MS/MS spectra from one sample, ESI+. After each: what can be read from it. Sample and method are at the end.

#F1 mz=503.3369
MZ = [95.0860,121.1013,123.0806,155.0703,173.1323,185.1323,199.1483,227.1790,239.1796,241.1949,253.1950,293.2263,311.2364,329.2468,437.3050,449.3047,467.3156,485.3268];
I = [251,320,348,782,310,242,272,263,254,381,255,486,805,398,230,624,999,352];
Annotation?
Ion formula C30H47O6+; adduct and structure open. Retention time: 349 s.
Peak assignments: 95.0860 C7H11+; 121.1013 C9H13+; 123.0806 C8H11O+; 155.0703 C8H11O3+; 173.1323 C13H17+; 185.1323 C14H17+; 199.1483 C15H19+; 227.1790 C17H23+; 239.1796 C18H23+; 241.1949 C18H25+; 253.1950 C19H25+; 293.2263 C22H29+; 311.2364 C22H31O+ (C8H16O5 lost); 329.2468 C22H33O2+ (C8H14O4 lost); 437.3050 C29H41O3+ (CH6O3 lost); 449.3047 C30H41O3+ (3 H2O lost); 467.3156 C30H43O4+ (2 H2O lost); 485.3268 C30H45O5+ (H2O lost)

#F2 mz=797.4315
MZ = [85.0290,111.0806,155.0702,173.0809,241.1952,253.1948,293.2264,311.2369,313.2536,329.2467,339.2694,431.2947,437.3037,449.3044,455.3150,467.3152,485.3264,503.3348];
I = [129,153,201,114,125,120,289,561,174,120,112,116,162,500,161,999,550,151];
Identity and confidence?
Ion formula C41H65O15+; adduct and structure open. Likely class: Steroids and steroid derivatives. Retention time: 349 s.
Peak assignments: 85.0290 C4H5O2+; 111.0806 C7H11O+; 155.0702 C8H11O3+; 173.0809 C8H13O4+; 241.1952 C18H25+; 253.1948 C19H25+; 293.2264 C22H29+; 311.2369 C22H31O+; 313.2536 C22H33O+; 329.2467 C22H33O2+; 339.2694 C24H35O+; 431.2947 C30H39O2+; 437.3037 C29H41O3+; 449.3044 C30H41O3+; 455.3150 C29H43O4+; 467.3152 C30H43O4+; 485.3264 C30H45O5+; 503.3348 C30H47O6+

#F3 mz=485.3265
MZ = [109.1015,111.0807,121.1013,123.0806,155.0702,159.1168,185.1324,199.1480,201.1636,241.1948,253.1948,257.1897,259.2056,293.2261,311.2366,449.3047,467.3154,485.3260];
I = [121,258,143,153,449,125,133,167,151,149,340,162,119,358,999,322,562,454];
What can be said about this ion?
Ion formula C30H45O5+; adduct and structure open. Retention time: 349 s.
Peak assignments: 109.1015 C8H13+; 111.0807 C7H11O+; 121.1013 C9H13+; 123.0806 C8H11O+; 155.0702 C8H11O3+; 159.1168 C12H15+; 185.1324 C14H17+; 199.1480 C15H19+; 201.1636 C15H21+; 241.1948 C18H25+; 253.1948 C19H25+; 257.1897 C18H25O+; 259.2056 C18H27O+; 293.2261 C22H29+ (C8H16O5 lost); 311.2366 C22H31O+ (C8H14O4 lost); 449.3047 C30H41O3+ (2 H2O lost); 467.3154 C30H43O4+ (H2O lost); 485.3260 precursor

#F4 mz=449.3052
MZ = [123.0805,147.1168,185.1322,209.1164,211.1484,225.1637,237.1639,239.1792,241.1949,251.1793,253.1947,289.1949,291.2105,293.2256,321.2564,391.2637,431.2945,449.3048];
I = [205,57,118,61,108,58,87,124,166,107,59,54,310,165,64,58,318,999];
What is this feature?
Ion formula C30H41O3+; adduct and structure open. Retention time: 350 s.
Peak assignments: 123.0805 C8H11O+; 147.1168 C11H15+; 185.1322 C14H17+; 209.1164 C12H17O3+; 211.1484 C16H19+; 225.1637 C17H21+; 237.1639 C18H21+; 239.1792 C18H23+; 241.1949 C18H25+; 251.1793 C19H23+ (C11H18O3 lost); 253.1947 C19H25+ (C11H16O3 lost); 289.1949 C22H25+ (C8H16O3 lost); 291.2105 C22H27+ (C8H14O3 lost); 293.2256 C22H29+ (C8H12O3 lost); 321.2564 C24H33+ (C6H8O3 lost); 391.2637 C27H35O2+ (C3H6O lost); 431.2945 C30H39O2+ (H2O lost); 449.3048 precursor

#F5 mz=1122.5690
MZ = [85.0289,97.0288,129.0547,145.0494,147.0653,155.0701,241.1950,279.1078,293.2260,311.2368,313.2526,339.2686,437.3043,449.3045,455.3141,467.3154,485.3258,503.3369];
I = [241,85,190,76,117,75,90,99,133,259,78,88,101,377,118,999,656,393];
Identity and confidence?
C53H88NO24+; most likely C53H84O24 as [M+NH4]+. No structure assigned. Retention time: 350 s.
Peak assignments: 85.0289 C4H5O2+; 97.0288 C5H5O2+; 129.0547 C6H9O3+; 145.0494 C6H9O4+; 147.0653 C6H11O4+; 155.0701 C8H11O3+; 241.1950 C18H25+; 279.1078 C11H19O8+; 293.2260 C22H29+; 311.2368 C22H31O+; 313.2526 C22H33O+; 339.2686 C24H35O+; 437.3043 C29H41O3+; 449.3045 C30H41O3+; 455.3141 C29H43O4+; 467.3154 C30H43O4+; 485.3258 C30H45O5+; 503.3369 C30H47O6+

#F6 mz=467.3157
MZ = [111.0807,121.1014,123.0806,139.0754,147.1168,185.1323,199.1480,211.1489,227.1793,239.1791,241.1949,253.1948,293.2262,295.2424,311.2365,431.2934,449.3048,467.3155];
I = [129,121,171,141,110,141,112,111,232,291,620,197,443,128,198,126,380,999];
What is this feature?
Ion formula C30H43O4+; adduct and structure open. Retention time: 350 s.
Peak assignments: 111.0807 C7H11O+; 121.1014 C9H13+; 123.0806 C8H11O+; 139.0754 C8H11O2+; 147.1168 C11H15+; 185.1323 C14H17+; 199.1480 C15H19+; 211.1489 C16H19+; 227.1793 C17H23+; 239.1791 C18H23+; 241.1949 C18H25+; 253.1948 C19H25+; 293.2262 C22H29+ (C8H14O4 lost); 295.2424 C22H31+ (C8H12O4 lost); 311.2365 C22H31O+ (C8H12O3 lost); 431.2934 C30H39O2+ (2 H2O lost); 449.3048 C30H41O3+ (H2O lost); 467.3155 precursor

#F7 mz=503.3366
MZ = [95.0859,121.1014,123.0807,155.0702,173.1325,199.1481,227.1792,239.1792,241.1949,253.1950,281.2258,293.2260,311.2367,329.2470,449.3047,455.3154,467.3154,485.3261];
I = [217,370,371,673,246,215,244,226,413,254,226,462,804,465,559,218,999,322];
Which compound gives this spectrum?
Ion formula C30H47O6+; adduct and structure open. Retention time: 350 s.
Peak assignments: 95.0859 C7H11+; 121.1014 C9H13+; 123.0807 C8H11O+; 155.0702 C8H11O3+; 173.1325 C13H17+; 199.1481 C15H19+; 227.1792 C17H23+; 239.1792 C18H23+; 241.1949 C18H25+; 253.1950 C19H25+; 281.2258 C21H29+; 293.2260 C22H29+; 311.2367 C22H31O+ (C8H16O5 lost); 329.2470 C22H33O2+ (C8H14O4 lost); 449.3047 C30H41O3+ (3 H2O lost); 455.3154 C29H43O4+ (CH4O2 lost); 467.3154 C30H43O4+ (2 H2O lost); 485.3261 C30H45O5+ (H2O lost)

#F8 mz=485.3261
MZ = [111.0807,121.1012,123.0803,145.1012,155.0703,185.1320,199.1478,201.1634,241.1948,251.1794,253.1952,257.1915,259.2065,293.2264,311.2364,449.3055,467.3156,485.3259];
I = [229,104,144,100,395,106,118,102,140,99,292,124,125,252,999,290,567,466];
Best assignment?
Ion formula C30H45O5+; adduct and structure open. Retention time: 351 s.
Peak assignments: 111.0807 C7H11O+; 121.1012 C9H13+; 123.0803 C8H11O+; 145.1012 C11H13+; 155.0703 C8H11O3+; 185.1320 C14H17+; 199.1478 C15H19+; 201.1634 C15H21+; 241.1948 C18H25+; 251.1794 C19H23+; 253.1952 C19H25+; 257.1915 C18H25O+; 259.2065 C18H27O+; 293.2264 C22H29+ (C8H16O5 lost); 311.2364 C22H31O+ (C8H14O4 lost); 449.3055 C30H41O3+ (2 H2O lost); 467.3156 C30H43O4+ (H2O lost); 485.3259 precursor

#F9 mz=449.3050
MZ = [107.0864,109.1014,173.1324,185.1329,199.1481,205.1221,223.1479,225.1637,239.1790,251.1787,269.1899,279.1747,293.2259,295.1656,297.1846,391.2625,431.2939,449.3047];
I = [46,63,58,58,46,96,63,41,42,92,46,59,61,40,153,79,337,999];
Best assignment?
Ion formula C30H41O3+; adduct and structure open. Retention time: 352 s.
Peak assignments: 107.0864 C8H11+; 109.1014 C8H13+; 173.1324 C13H17+; 185.1329 C14H17+; 199.1481 C15H19+; 205.1221 C13H17O2+; 223.1479 C17H19+; 225.1637 C17H21+; 239.1790 C18H23+; 251.1787 C19H23+ (C11H18O3 lost); 269.1899 C19H25O+ (C11H16O2 lost); 279.1747 C20H23O+ (C10H18O2 lost); 293.2259 C22H29+ (C8H12O3 lost); 297.1846 C20H25O2+ (C10H16O lost); 391.2625 C27H35O2+ (C3H6O lost); 431.2939 C30H39O2+ (H2O lost); 449.3047 precursor

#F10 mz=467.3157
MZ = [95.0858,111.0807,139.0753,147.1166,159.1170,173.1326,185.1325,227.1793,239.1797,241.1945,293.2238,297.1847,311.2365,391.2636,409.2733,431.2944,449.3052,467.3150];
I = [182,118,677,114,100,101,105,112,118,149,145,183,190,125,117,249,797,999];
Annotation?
Ion formula C30H43O4+; adduct and structure open. Retention time: 353 s.
Peak assignments: 95.0858 C7H11+; 111.0807 C7H11O+; 139.0753 C8H11O2+; 147.1166 C11H15+; 159.1170 C12H15+; 173.1326 C13H17+; 185.1325 C14H17+; 227.1793 C17H23+; 239.1797 C18H23+; 241.1945 C18H25+; 297.1847 C20H25O2+ (C10H18O2 lost); 311.2365 C22H31O+ (C8H12O3 lost); 391.2636 C27H35O2+ (C3H8O2 lost); 409.2733 C27H37O3+ (C3H6O lost); 431.2944 C30H39O2+ (2 H2O lost); 449.3052 C30H41O3+ (H2O lost); 467.3150 precursor

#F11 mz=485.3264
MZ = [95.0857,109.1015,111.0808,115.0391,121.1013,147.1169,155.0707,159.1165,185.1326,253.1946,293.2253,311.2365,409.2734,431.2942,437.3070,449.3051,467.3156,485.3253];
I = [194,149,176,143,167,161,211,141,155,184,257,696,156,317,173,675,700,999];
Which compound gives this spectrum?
Ion formula C30H45O5+; adduct and structure open. Retention time: 353 s.
Peak assignments: 95.0857 C7H11+; 109.1015 C8H13+; 111.0808 C7H11O+; 115.0391 C5H7O3+; 121.1013 C9H13+; 147.1169 C11H15+; 155.0707 C8H11O3+; 159.1165 C12H15+; 185.1326 C14H17+; 253.1946 C19H25+; 293.2253 C22H29+ (C8H16O5 lost); 311.2365 C22H31O+ (C8H14O4 lost); 409.2734 C27H37O3+ (C3H8O2 lost); 431.2942 C30H39O2+ (3 H2O lost); 437.3070 C29H41O3+ (CH4O2 lost); 449.3051 C30H41O3+ (2 H2O lost); 467.3156 C30H43O4+ (H2O lost); 485.3253 precursor

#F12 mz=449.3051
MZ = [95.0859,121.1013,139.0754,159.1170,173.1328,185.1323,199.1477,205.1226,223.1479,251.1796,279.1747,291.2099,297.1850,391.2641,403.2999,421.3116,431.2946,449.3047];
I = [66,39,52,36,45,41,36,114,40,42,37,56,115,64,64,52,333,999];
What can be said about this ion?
Ion formula C30H41O3+; adduct and structure open. Retention time: 354 s.
Peak assignments: 95.0859 C7H11+; 121.1013 C9H13+; 139.0754 C8H11O2+; 159.1170 C12H15+; 173.1328 C13H17+; 185.1323 C14H17+; 199.1477 C15H19+; 205.1226 C13H17O2+; 223.1479 C17H19+; 251.1796 C19H23+ (C11H18O3 lost); 279.1747 C20H23O+ (C10H18O2 lost); 291.2099 C22H27+ (C8H14O3 lost); 297.1850 C20H25O2+ (C10H16O lost); 391.2641 C27H35O2+ (C3H6O lost); 403.2999 C29H39O+ (CH2O2 lost); 421.3116 C29H41O2+ (CO lost); 431.2946 C30H39O2+ (H2O lost); 449.3047 precursor

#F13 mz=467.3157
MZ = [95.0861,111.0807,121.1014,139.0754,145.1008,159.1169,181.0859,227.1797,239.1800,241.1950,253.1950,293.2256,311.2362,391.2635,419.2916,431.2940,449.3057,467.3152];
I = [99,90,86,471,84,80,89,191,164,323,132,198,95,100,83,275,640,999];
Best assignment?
Ion formula C30H43O4+; adduct and structure open. Retention time: 354 s.
Peak assignments: 95.0861 C7H11+; 111.0807 C7H11O+; 121.1014 C9H13+; 139.0754 C8H11O2+; 145.1008 C11H13+; 159.1169 C12H15+; 181.0859 C10H13O3+; 227.1797 C17H23+; 239.1800 C18H23+; 241.1950 C18H25+; 253.1950 C19H25+; 293.2256 C22H29+ (C8H14O4 lost); 311.2362 C22H31O+ (C8H12O3 lost); 391.2635 C27H35O2+ (C3H8O2 lost); 431.2940 C30H39O2+ (2 H2O lost); 449.3057 C30H41O3+ (H2O lost); 467.3152 precursor

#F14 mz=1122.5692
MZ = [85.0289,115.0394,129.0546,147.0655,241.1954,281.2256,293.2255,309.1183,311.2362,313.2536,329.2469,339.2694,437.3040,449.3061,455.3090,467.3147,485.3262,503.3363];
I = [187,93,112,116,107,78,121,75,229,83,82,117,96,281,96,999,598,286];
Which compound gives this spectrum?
C53H88NO24+; most likely C53H84O24 as [M+NH4]+. No structure assigned. Retention time: 354 s.
Peak assignments: 85.0289 C4H5O2+; 115.0394 C5H7O3+; 129.0546 C6H9O3+; 147.0655 C6H11O4+; 241.1954 C18H25+; 281.2256 C21H29+; 293.2255 C22H29+; 309.1183 C12H21O9+; 311.2362 C22H31O+; 313.2536 C22H33O+; 329.2469 C22H33O2+; 339.2694 C24H35O+; 437.3040 C29H41O3+; 449.3061 C30H41O3+; 467.3147 C30H43O4+; 485.3262 C30H45O5+; 503.3363 C30H47O6+

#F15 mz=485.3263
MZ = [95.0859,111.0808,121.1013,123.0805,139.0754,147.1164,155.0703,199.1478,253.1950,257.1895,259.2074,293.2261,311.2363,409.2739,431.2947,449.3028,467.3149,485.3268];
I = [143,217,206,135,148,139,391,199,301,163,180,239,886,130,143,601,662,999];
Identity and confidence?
Ion formula C30H45O5+; adduct and structure open. Retention time: 355 s.
Peak assignments: 95.0859 C7H11+; 111.0808 C7H11O+; 121.1013 C9H13+; 123.0805 C8H11O+; 139.0754 C8H11O2+; 147.1164 C11H15+; 155.0703 C8H11O3+; 199.1478 C15H19+; 253.1950 C19H25+; 257.1895 C18H25O+; 293.2261 C22H29+ (C8H16O5 lost); 311.2363 C22H31O+ (C8H14O4 lost); 409.2739 C27H37O3+ (C3H8O2 lost); 431.2947 C30H39O2+ (3 H2O lost); 467.3149 C30H43O4+ (H2O lost); 485.3268 precursor

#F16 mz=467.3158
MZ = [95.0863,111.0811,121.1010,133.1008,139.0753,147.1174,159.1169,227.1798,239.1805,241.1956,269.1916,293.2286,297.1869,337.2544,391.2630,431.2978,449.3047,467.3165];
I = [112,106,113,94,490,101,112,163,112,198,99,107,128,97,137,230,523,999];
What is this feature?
Ion formula C30H43O4+; adduct and structure open. Retention time: 355 s.
Peak assignments: 95.0863 C7H11+; 111.0811 C7H11O+; 121.1010 C9H13+; 133.1008 C10H13+; 139.0753 C8H11O2+; 147.1174 C11H15+; 159.1169 C12H15+; 227.1798 C17H23+; 239.1805 C18H23+; 241.1956 C18H25+; 269.1916 C19H25O+ (C11H18O3 lost); 337.2544 C24H33O+ (C6H10O3 lost); 391.2630 C27H35O2+ (C3H8O2 lost); 449.3047 C30H41O3+ (H2O lost); 467.3165 precursor

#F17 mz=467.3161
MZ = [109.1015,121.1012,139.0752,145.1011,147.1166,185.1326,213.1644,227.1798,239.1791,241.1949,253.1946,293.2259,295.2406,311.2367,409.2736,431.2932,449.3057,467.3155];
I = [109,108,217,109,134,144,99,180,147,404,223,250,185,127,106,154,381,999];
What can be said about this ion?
Ion formula C30H43O4+; adduct and structure open. Retention time: 356 s.
Peak assignments: 109.1015 C8H13+; 121.1012 C9H13+; 139.0752 C8H11O2+; 145.1011 C11H13+; 147.1166 C11H15+; 185.1326 C14H17+; 213.1644 C16H21+; 227.1798 C17H23+; 239.1791 C18H23+; 241.1949 C18H25+; 253.1946 C19H25+; 293.2259 C22H29+ (C8H14O4 lost); 311.2367 C22H31O+ (C8H12O3 lost); 409.2736 C27H37O3+ (C3H6O lost); 431.2932 C30H39O2+ (2 H2O lost); 449.3057 C30H41O3+ (H2O lost); 467.3155 precursor

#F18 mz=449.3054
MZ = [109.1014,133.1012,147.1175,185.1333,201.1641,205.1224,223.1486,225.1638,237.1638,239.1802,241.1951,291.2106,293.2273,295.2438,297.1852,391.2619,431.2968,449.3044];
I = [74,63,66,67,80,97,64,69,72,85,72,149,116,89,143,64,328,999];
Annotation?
Tentative composition C30H41O3+. Retention time: 357 s.
Peak assignments: 109.1014 C8H13+; 133.1012 C10H13+; 147.1175 C11H15+; 185.1333 C14H17+; 201.1641 C15H21+; 205.1224 C13H17O2+; 223.1486 C17H19+; 225.1638 C17H21+; 237.1638 C18H21+; 239.1802 C18H23+; 241.1951 C18H25+; 291.2106 C22H27+ (C8H14O3 lost); 293.2273 C22H29+ (C8H12O3 lost); 295.2438 C22H31+ (C8H10O3 lost); 297.1852 C20H25O2+ (C10H16O lost); 391.2619 C27H35O2+ (C3H6O lost); 431.2968 C30H39O2+ (H2O lost); 449.3044 precursor

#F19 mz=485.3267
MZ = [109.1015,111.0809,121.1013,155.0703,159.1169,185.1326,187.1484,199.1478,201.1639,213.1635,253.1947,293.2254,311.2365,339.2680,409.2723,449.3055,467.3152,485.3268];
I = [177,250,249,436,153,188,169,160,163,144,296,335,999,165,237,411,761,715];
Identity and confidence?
Ion formula C30H45O5+; adduct and structure open. Retention time: 357 s.
Peak assignments: 109.1015 C8H13+; 111.0809 C7H11O+; 121.1013 C9H13+; 155.0703 C8H11O3+; 159.1169 C12H15+; 185.1326 C14H17+; 187.1484 C14H19+; 199.1478 C15H19+; 201.1639 C15H21+; 213.1635 C16H21+; 253.1947 C19H25+; 293.2254 C22H29+ (C8H16O5 lost); 311.2365 C22H31O+ (C8H14O4 lost); 339.2680 C24H35O+ (C6H10O4 lost); 409.2723 C27H37O3+ (C3H8O2 lost); 449.3055 C30H41O3+ (2 H2O lost); 467.3152 C30H43O4+ (H2O lost); 485.3268 precursor

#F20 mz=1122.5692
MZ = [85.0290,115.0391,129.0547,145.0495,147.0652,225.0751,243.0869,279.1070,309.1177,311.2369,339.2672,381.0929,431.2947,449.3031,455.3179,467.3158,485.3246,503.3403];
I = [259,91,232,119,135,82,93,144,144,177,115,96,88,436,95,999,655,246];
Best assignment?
Ion formula C53H88NO24+; adduct and structure open. Retention time: 357 s.
Peak assignments: 85.0290 C4H5O2+; 115.0391 C5H7O3+; 129.0547 C6H9O3+; 145.0495 C6H9O4+; 147.0652 C6H11O4+; 225.0751 C11H13O5+; 243.0869 C11H15O6+; 279.1070 C11H19O8+; 309.1177 C12H21O9+; 311.2369 C22H31O+; 339.2672 C24H35O+; 431.2947 C30H39O2+; 449.3031 C30H41O3+; 455.3179 C29H43O4+; 467.3158 C30H43O4+; 485.3246 C30H45O5+; 503.3403 C33H45NO3+•

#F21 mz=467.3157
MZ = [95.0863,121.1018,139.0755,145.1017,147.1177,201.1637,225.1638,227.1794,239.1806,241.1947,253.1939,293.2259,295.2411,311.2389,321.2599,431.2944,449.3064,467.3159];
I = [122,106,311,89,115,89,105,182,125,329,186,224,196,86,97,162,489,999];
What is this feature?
Ion formula C30H43O4+; adduct and structure open. Retention time: 358 s.
Peak assignments: 95.0863 C7H11+; 121.1018 C9H13+; 139.0755 C8H11O2+; 145.1017 C11H13+; 147.1177 C11H15+; 201.1637 C15H21+; 225.1638 C17H21+; 227.1794 C17H23+; 239.1806 C18H23+; 241.1947 C18H25+; 293.2259 C22H29+ (C8H14O4 lost); 295.2411 C22H31+ (C8H12O4 lost); 311.2389 C22H31O+ (C8H12O3 lost); 431.2944 C30H39O2+ (2 H2O lost); 449.3064 C30H41O3+ (H2O lost); 467.3159 precursor

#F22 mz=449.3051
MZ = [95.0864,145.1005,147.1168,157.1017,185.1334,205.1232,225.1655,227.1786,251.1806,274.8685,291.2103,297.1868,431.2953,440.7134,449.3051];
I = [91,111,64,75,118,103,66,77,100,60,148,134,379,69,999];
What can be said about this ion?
Ion formula C30H41O3+; adduct and structure open. Retention time: 358 s.
Peak assignments: 95.0864 C7H11+; 145.1005 C11H13+; 147.1168 C11H15+; 157.1017 C12H13+; 185.1334 C14H17+; 205.1232 C13H17O2+; 227.1786 C17H23+; 251.1806 C19H23+ (C11H18O3 lost); 291.2103 C22H27+ (C8H14O3 lost); 297.1868 C20H25O2+ (C10H16O lost); 431.2953 C30H39O2+ (H2O lost); 449.3051 precursor

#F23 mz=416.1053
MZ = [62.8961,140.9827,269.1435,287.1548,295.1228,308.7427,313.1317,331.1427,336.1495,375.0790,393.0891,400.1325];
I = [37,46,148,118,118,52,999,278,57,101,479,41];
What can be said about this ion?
No annotation. Retention time: 359 s.

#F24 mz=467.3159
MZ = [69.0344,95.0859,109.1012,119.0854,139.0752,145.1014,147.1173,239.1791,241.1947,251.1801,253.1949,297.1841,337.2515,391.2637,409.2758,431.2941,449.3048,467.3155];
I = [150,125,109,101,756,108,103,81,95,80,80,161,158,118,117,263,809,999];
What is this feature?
Ion formula C30H43O4+; adduct and structure open. Retention time: 359 s.
Peak assignments: 69.0344 C4H5O+; 95.0859 C7H11+; 109.1012 C8H13+; 119.0854 C9H11+; 139.0752 C8H11O2+; 145.1014 C11H13+; 147.1173 C11H15+; 239.1791 C18H23+; 241.1947 C18H25+; 251.1801 C19H23+; 253.1949 C19H25+; 297.1841 C20H25O2+ (C10H18O2 lost); 337.2515 C24H33O+ (C6H10O3 lost); 391.2637 C27H35O2+ (C3H8O2 lost); 409.2758 C27H37O3+ (C3H6O lost); 431.2941 C30H39O2+ (2 H2O lost); 449.3048 C30H41O3+ (H2O lost); 467.3155 precursor

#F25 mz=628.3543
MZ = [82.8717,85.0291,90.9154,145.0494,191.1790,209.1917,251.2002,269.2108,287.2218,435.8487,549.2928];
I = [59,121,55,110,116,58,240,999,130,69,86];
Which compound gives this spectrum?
C28H54NO14+; most likely C28H50O14 as [M+NH4]+. No structure assigned. Retention time: 364 s.
Peak assignments: 85.0291 C4H5O2+; 145.0494 C6H9O4+; 191.1790 C14H23+; 251.2002 C16H27O2+; 269.2108 C16H29O3+; 287.2218 C16H31O4+; 549.2928 C26H45O12+ (C2H9NO2 lost)

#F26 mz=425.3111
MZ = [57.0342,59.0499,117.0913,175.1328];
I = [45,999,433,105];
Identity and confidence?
PPG (7), CC(O)COC(C)COC(C)COC(C)COC(C)COC(C)COC(C)CO; C21H44O8, [M+H]+. No standard was run. Retention time: 370 s.
Peak assignments: 57.0342 C3H5O+; 59.0499 C3H7O+; 117.0913 C6H13O2+; 175.1328 C9H19O3+
Structure candidates for C21H44O8 [M+H]+, most likely first: PPG (7), CC(O)COC(C)COC(C)COC(C)COC(C)COC(C)COC(C)CO 0.97; something else 0.03

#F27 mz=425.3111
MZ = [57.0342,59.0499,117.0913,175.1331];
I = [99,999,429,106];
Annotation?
PPG (7), CC(O)COC(C)COC(C)COC(C)COC(C)COC(C)COC(C)CO; C21H44O8, [M+H]+. No standard was run. Retention time: 371 s.
Peak assignments: 57.0342 C3H5O+; 59.0499 C3H7O+; 117.0913 C6H13O2+; 175.1331 C9H19O3+
Structure candidates for C21H44O8 [M+H]+, most likely first: PPG (7), CC(O)COC(C)COC(C)COC(C)COC(C)COC(C)COC(C)CO 0.97; something else 0.03

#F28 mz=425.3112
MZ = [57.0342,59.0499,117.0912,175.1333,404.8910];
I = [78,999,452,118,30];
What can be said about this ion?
PPG (7), CC(O)COC(C)COC(C)COC(C)COC(C)COC(C)COC(C)CO; C21H44O8, [M+H]+. No standard was run. Likely class: Organooxygen compounds. Retention time: 372 s.
Peak assignments: 57.0342 C3H5O+; 59.0499 C3H7O+; 117.0912 C6H13O2+; 175.1333 C9H19O3+
Structure candidates for C21H44O8 [M+H]+, most likely first: PPG (7), CC(O)COC(C)COC(C)COC(C)COC(C)COC(C)COC(C)CO 0.97; something else 0.03

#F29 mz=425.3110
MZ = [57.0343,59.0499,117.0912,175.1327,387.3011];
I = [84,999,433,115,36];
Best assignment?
PPG (7), CC(O)COC(C)COC(C)COC(C)COC(C)COC(C)COC(C)CO; C21H44O8, [M+H]+. No standard was run. Retention time: 373 s.
Peak assignments: 57.0343 C3H5O+; 59.0499 C3H7O+; 117.0912 C6H13O2+; 175.1327 C9H19O3+
Structure candidates for C21H44O8 [M+H]+, most likely first: PPG (7), CC(O)COC(C)COC(C)COC(C)COC(C)COC(C)COC(C)CO 0.97; something else 0.03

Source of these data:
Species: Drimia
Instrument: Orbitrap Fusion
Setting: botanical garden, adult live plants
Material: leaf
Data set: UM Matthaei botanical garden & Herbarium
